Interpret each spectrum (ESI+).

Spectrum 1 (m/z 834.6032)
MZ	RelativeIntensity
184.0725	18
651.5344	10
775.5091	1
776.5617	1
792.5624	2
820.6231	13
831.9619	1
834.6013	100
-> Main product ions: 776.5617 C45H79NO7P+, 184.0725 C5H15NO4P+. [M+H]+ of PC 40:6, C48H84NO8P (rule-based lipid annotation). Elutes at 6.8 min.

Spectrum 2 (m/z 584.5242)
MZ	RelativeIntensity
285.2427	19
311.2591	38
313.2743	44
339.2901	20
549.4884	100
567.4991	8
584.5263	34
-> Fragment formulas: 549.4884 C35H65O4+, 313.2743 C19H37O3+, 311.2591 C19H35O3+. Fragments are those of a diacylglycerol. Mass fits DG 32:1, C35H66O5, as [M+NH4]+. Elutes at 7.4 min.

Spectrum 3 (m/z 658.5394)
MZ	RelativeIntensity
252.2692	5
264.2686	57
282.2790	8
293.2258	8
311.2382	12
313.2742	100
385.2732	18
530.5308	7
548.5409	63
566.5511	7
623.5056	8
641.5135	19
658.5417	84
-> Fragments: 641.5135 C41H69O5+, 385.2732 C25H37O3+, 313.2742 C19H37O3+, 311.2382 C22H31O+, 282.2790 C18H36NO+, 264.2686 C18H34N+. Ion formula C41H72NO5+; adduct and structure open. Elutes at 7.4 min.

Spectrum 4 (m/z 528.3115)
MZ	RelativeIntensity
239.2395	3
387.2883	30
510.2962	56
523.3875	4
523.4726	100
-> Fragments: 510.2962 C27H45NO6P+, 387.2883 C25H39O3+. lysophosphatidylethanolamine; LPE 22:5; C27H46NO7P; [M+H]+. Elutes at 7.3 min.

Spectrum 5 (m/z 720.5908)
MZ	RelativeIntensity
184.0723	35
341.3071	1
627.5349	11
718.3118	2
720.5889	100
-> Level 3: PC O-32:0 | C40H82NO7P | [M+H]+. Elutes at 7.0 min.

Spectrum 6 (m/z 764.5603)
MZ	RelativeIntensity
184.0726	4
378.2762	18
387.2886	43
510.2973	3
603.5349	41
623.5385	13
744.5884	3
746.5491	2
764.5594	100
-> Fragment formulas: 603.5349 C39H71O4+, 387.2886 C25H39O3+. Ion formula C44H79NO7P+; adduct and structure open. Elutes at 7.0 min.

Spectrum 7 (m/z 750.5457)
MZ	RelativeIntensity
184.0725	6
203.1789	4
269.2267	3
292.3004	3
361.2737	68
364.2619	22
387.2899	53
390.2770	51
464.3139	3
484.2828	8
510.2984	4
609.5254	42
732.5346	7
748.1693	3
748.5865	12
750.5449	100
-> Fragment formulas: 732.5346 C43H75NO6P+, 609.5254 C41H69O3+, 484.2828 C25H43NO6P+, 387.2899 C25H39O3+, 361.2737 C23H37O3+, 184.0725 C5H15NO4P+. Ion formula C43H77NO7P+; adduct and structure open. Elutes at 6.8 min.

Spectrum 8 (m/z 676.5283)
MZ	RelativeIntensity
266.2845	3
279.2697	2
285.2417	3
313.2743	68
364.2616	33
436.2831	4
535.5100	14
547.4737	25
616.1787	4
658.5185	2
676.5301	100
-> Main product ions: 313.2743 C19H37O3+, 285.2417 C17H33O3+. Level 3: C37H74NO7P | [M+H]+ | PE O-32:1 or isomer. Elutes at 7.0 min.

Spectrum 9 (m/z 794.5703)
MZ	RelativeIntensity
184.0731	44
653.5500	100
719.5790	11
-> Ion formula C45H81NO8P+; adduct and structure open. Elutes at 6.9 min.

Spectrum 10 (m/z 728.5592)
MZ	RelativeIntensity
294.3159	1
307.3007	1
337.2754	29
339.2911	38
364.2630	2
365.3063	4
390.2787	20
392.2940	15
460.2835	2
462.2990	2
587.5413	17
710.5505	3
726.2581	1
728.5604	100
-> Assigned ions: 710.5505 C41H77NO6P+, 587.5413 C39H71O3+, 462.2990 C23H45NO6P+, 365.3063 C23H41O3+, 339.2911 C21H39O3+, 337.2754 C21H37O3+. Ion C41H79NO7P+, likely [M+H]+ of C41H78NO7P; structure open. Elutes at 7.3 min.

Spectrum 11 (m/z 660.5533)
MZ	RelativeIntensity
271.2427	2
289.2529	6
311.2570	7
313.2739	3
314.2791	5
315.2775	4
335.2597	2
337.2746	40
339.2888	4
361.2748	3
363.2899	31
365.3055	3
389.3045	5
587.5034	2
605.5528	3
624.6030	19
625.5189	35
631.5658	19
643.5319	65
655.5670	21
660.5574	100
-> Main product ions: 643.5319 C41H71O5+, 625.5189 C41H69O4+, 363.2899 C23H39O3+, 337.2746 C21H37O3+. [M+NH4]+ of DG 18:2_20:3, C41H70O5 (rule-based lipid annotation). Elutes at 7.4 min.

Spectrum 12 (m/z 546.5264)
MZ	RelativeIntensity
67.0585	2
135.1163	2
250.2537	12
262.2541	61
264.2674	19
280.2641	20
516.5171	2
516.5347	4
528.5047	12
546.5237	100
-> Fragment formulas: 280.2641 C18H34NO+, 264.2674 C18H34N+, 262.2541 C18H32N+. Ion formula C36H68NO2+; adduct and structure open. Elutes at 7.0 min.

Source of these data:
Species: Rattus norvegicus
Preparation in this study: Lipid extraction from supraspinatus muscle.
Study design: Rats received bilateral rotator cuff tears of the supraspinatus muscle. Muscle lipidomes were profiled at 0, 10, 30 and 60 days after surgery to follow changes over time.
Sample metadata: setting: right shoulder; time: 30 days after surgery; material: supraspinatus muscle; health: rotator cuff tear
Dataset: Metabolomics Workbench ST000666 - GNPS - Rat Rotator Cuff Lipidomics
